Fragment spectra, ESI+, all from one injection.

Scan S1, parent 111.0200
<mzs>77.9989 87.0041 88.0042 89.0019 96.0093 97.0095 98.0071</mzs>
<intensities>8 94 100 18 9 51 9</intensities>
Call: Not annotated. RT 4.6 min.

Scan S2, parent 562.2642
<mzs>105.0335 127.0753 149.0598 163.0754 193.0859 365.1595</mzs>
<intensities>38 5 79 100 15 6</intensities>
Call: C29H40NO10+; most likely C29H36O10 as [M+NH4]+. No structure assigned. Likely class: Benzene and substituted derivatives. Confidence 0.90. RT 4.7 min.
Annotated peaks: 365.1595 = C19H25O7+; 193.0859 = C11H13O3+; 163.0754 = C10H11O2+; 149.0598 = C9H9O2+; 127.0753 = C7H11O2+; 105.0335 = C7H5O+

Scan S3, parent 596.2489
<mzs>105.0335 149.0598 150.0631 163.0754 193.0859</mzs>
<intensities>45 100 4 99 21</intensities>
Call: C32H38NO10+; most likely C32H34O10 as [M+NH4]+. No structure assigned. Confidence 0.90. RT 4.8 min.
Annotated peaks: 193.0859 = C11H13O3+; 163.0754 = C10H11O2+; 149.0598 = C9H9O2+; 105.0335 = C7H5O+

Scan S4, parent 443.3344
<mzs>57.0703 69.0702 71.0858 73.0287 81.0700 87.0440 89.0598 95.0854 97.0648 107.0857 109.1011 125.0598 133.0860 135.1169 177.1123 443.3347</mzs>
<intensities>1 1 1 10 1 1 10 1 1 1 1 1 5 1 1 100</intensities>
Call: C23H48NaO6+; most likely C23H48O6 as [M+Na]+. No structure assigned. Likely class: Organooxygen compounds. Another ion of the same compound would help confirm this. Confidence 0.90. RT 4.9 min.
Annotated peaks: 443.3347 = precursor; 135.1169 = C10H15+; 125.0598 = C7H9O2+; 109.1011 = C8H13+; 107.0857 = C8H11+; 97.0648 = C6H9O+; 95.0854 = C7H11+; 87.0440 = C4H7O2+; 81.0700 = C6H9+; 73.0287 = C3H5O2+; 71.0858 = C5H11+; 69.0702 = C5H9+; 57.0703 = C4H9+

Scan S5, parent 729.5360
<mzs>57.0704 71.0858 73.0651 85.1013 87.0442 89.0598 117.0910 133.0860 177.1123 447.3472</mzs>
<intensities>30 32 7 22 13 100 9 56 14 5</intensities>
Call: C37H77O13+; most likely C37H76O13 as [M+H]+. No structure assigned. Confidence 0.98. RT 4.9 min.
Annotated peaks: 177.1123 = C8H17O4+; 133.0860 = C6H13O3+; 117.0910 = C6H13O2+; 89.0598 = C4H9O2+; 87.0442 = C4H7O2+; 85.1013 = C6H13+; 73.0651 = C4H9O+; 71.0858 = C5H11+; 57.0704 = C4H9+
Ranked candidates for C37H76O13 [M+H]+: CCCCCCCCCCCCCOCCOCCOCCOCCOCCOCCOCCOCCOCCOCCOCCOCCO (30%); CC(C)CCCCCCCCCCOCCOCCOCCOCCOCCOCCOCCOCCOCCOCCOCCOCCO (4%); not listed (66%)

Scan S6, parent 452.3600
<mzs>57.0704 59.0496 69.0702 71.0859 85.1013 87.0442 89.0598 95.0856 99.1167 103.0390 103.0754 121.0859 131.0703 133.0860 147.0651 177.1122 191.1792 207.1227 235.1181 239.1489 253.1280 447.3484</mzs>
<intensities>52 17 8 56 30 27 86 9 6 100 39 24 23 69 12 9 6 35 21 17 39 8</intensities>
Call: C23H50NO7+; most likely C23H46O7 as [M+NH4]+. No structure assigned. Likely class: Carboxylic acids and derivatives. Confidence 0.97. RT 5.0 min.
Annotated peaks: 253.1280 = C10H21O7+; 239.1489 = C10H23O6+; 235.1181 = C10H19O6+; 207.1227 = C9H19O5+; 191.1792 = C14H23+; 177.1122 = C8H17O4+; 147.0651 = C6H11O4+; 133.0860 = C6H13O3+; 131.0703 = C6H11O3+; 121.0859 = C5H13O3+; 103.0754 = C5H11O2+; 103.0390 = C4H7O3+; 99.1167 = C7H15+; 95.0856 = C7H11+; 89.0598 = C4H9O2+; 87.0442 = C4H7O2+; 85.1013 = C6H13+; 71.0859 = C5H11+; 69.0702 = C5H9+; 59.0496 = C3H7O+; 57.0704 = C4H9+
Ranked candidates for C23H46O7 [M+NH4]+: CCCCCCCCCCCCCOCCOCCOCCOCCOCC(=O)O (30%); CCCCCCCCCCCCCOC(=O)COCCOCCOCCOCCO (18%); not listed (52%)

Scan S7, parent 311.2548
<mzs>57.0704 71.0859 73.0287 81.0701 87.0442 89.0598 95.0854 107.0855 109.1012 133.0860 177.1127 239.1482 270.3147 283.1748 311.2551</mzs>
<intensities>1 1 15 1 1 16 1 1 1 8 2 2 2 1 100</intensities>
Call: C17H36NaO3+; most likely C17H36O3 as [M+Na]+. No structure assigned. Another ion of the same compound would help confirm this. Confidence 0.91. RT 5.1 min.
Annotated peaks: 311.2551 = precursor; 109.1012 = C8H13+; 107.0855 = C8H11+; 95.0854 = C7H11+; 87.0442 = C4H7O2+; 81.0701 = C6H9+; 73.0287 = C3H5O2+; 71.0859 = C5H11+; 57.0704 = C4H9+

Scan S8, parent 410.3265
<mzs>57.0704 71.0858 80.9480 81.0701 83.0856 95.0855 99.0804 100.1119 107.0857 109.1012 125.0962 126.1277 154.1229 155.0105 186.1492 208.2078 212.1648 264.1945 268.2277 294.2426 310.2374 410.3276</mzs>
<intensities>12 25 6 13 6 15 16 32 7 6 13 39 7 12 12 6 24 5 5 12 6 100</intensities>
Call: Ion formula C24H44NO4+; adduct and structure open. Confidence 0.97. RT 5.3 min.
Annotated peaks: 410.3276 = precursor; 310.2374 = C18H32NO3+; 294.2426 = C18H32NO2+; 268.2277 = C16H30NO2+; 264.1945 = C16H26NO2+; 212.1648 = C12H22NO2+; 186.1492 = C10H20NO2+; 154.1229 = C9H16NO+; 126.1277 = C8H16N+; 125.0962 = C8H13O+; 109.1012 = C8H13+; 107.0857 = C8H11+; 100.1119 = C6H14N+; 99.0804 = C6H11O+; 95.0855 = C7H11+; 83.0856 = C6H11+; 81.0701 = C6H9+; 71.0858 = C5H11+; 57.0704 = C4H9+

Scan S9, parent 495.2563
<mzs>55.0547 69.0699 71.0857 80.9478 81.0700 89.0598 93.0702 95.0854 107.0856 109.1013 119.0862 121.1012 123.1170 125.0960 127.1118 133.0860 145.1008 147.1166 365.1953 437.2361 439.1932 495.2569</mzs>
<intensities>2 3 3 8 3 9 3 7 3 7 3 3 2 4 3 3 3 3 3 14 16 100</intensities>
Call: C24H40NaO9+; most likely C24H40O9 as [M+Na]+. No structure assigned. Likely class: Carboxylic acids and derivatives. Another ion of the same compound would help confirm this. Confidence 0.90. RT 5.3 min.
Annotated peaks: 495.2569 = precursor; 439.1932 = C20H32NaO9+; 147.1166 = C11H15+; 145.1008 = C11H13+; 133.0860 = C6H13O3+; 127.1118 = C8H15O+; 125.0960 = C8H13O+; 123.1170 = C9H15+; 121.1012 = C9H13+; 119.0862 = C9H11+; 109.1013 = C8H13+; 107.0856 = C8H11+; 95.0854 = C7H11+; 93.0702 = C7H9+; 89.0598 = C4H9O2+; 81.0700 = C6H9+; 71.0857 = C5H11+; 69.0699 = C5H9+; 55.0547 = C4H7+

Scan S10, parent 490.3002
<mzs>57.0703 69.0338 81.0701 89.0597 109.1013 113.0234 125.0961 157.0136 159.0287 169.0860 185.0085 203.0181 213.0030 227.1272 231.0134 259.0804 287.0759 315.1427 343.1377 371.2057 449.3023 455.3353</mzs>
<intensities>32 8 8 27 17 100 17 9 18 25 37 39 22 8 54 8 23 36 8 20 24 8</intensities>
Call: C24H44NO9+; most likely C24H40O9 as [M+NH4]+. No structure assigned. Likely class: Carboxylic acids and derivatives. Confidence 0.95. RT 5.3 min.
Annotated peaks: 371.2057 = C19H31O7+; 315.1427 = C15H23O7+; 259.0804 = C11H15O7+; 231.0134 = C8H7O8+; 227.1272 = C12H19O4+; 213.0030 = C8H5O7+; 203.0181 = C7H7O7+; 185.0085 = C7H5O6+; 169.0860 = C9H13O3+; 159.0287 = C6H7O5+; 157.0136 = C6H5O5+; 125.0961 = C8H13O+; 113.0234 = C5H5O3+; 109.1013 = C8H13+; 89.0597 = C4H9O2+; 81.0701 = C6H9+; 69.0338 = C4H5O+; 57.0703 = C4H9+

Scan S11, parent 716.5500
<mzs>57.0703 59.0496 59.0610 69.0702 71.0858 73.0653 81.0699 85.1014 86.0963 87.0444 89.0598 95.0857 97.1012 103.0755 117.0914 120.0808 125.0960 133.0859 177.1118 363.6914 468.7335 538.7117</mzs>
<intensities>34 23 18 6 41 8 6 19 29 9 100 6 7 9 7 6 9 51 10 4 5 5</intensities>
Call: Ion formula C36H78NO12+; adduct and structure open. Likely class: Organooxygen compounds. Confidence 0.99. RT 5.4 min.
Annotated peaks: 177.1118 = C8H17O4+; 133.0859 = C6H13O3+; 125.0960 = C8H13O+; 117.0914 = C6H13O2+; 103.0755 = C5H11O2+; 97.1012 = C7H13+; 95.0857 = C7H11+; 89.0598 = C4H9O2+; 87.0444 = C4H7O2+; 85.1014 = C6H13+; 81.0699 = C6H9+; 73.0653 = C4H9O+; 71.0858 = C5H11+; 69.0702 = C5H9+; 59.0496 = C3H7O+; 57.0703 = C4H9+

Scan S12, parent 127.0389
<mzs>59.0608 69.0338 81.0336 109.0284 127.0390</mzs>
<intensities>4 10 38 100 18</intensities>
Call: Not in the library, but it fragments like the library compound (Cc1cc(O)c(C)o1) offset by +13.9793 = +O -H2. 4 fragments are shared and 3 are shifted. Formula C6H6O3, [M+H]+. Probably CH2 oxidized to a carbonyl; the site is not known. The scaffold is a hypothesis. RT 5.4 min.
Annotated peaks: 127.0390 = precursor; 109.0284 = C6H5O2+; 81.0336 = C5H5O+; 69.0338 = C4H5O+

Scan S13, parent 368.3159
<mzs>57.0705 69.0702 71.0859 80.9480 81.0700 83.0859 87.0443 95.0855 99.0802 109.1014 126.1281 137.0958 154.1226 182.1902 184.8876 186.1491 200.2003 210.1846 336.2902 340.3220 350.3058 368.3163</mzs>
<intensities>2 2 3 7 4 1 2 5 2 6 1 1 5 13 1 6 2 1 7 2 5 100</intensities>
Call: Ion formula C22H42NO3+; adduct and structure open. Confidence 0.98. RT 5.7 min.
Annotated peaks: 368.3163 = precursor; 350.3058 = C22H40NO2+; 340.3220 = C21H42NO2+; 336.2902 = C21H38NO2+; 210.1846 = C13H24NO+; 200.2003 = C12H26NO+; 186.1491 = C10H20NO2+; 182.1902 = C12H24N+; 154.1226 = C9H16NO+; 137.0958 = C9H13O+; 126.1281 = C8H16N+; 109.1014 = C8H13+; 99.0802 = C6H11O+; 95.0855 = C7H11+; 87.0443 = C4H7O2+; 83.0859 = C6H11+; 81.0700 = C6H9+; 71.0859 = C5H11+; 69.0702 = C5H9+; 57.0705 = C4H9+

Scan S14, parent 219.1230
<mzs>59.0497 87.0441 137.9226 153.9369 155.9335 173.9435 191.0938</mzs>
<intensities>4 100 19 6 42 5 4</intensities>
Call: No confident match or formula. RT 6.5 min.

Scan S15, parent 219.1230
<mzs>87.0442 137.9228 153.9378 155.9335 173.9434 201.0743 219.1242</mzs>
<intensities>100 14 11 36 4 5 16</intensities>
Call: No annotation. RT 6.7 min.

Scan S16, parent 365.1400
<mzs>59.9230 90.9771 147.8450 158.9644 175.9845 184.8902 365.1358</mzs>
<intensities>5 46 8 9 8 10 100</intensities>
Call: Not annotated. RT 7.6 min.

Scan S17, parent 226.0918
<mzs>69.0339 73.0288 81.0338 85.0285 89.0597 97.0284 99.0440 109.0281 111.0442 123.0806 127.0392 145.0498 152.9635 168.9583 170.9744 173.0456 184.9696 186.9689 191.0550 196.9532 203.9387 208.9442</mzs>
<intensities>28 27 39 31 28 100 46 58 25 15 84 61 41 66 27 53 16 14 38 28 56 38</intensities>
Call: C7H16NO7+; most likely C7H12O7 as [M+NH4]+. No structure assigned. Confidence 0.99. RT 8.9 min.
Annotated peaks: 191.0550 = C7H11O6+; 145.0498 = C6H9O4+; 127.0392 = C6H7O3+; 111.0442 = C6H7O2+; 109.0281 = C6H5O2+; 99.0440 = C5H7O2+; 97.0284 = C5H5O2+; 89.0597 = C4H9O2+; 85.0285 = C4H5O2+; 81.0338 = C5H5O+; 73.0288 = C3H5O2+; 69.0339 = C4H5O+
Ranked candidates for C7H12O7 [M+NH4]+: [(2R,3R,4S,5R)-2,3,4,5-tetrahydroxy-6-oxohexyl] formate, O=COCC(O)C(O)C(O)C(O)C=O (16%); (2,3,4,5,6-pentahydroxycyclohexyl) formate, O=COC1C(O)C(O)C(O)C(O)C1O (10%); not listed (74%)

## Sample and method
Source given for the study: environmental samples
MS platform: Q Exactive
Preparation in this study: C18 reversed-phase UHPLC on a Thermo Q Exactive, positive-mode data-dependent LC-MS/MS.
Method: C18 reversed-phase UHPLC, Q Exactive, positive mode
Dataset: EMP 500 Metabolomics
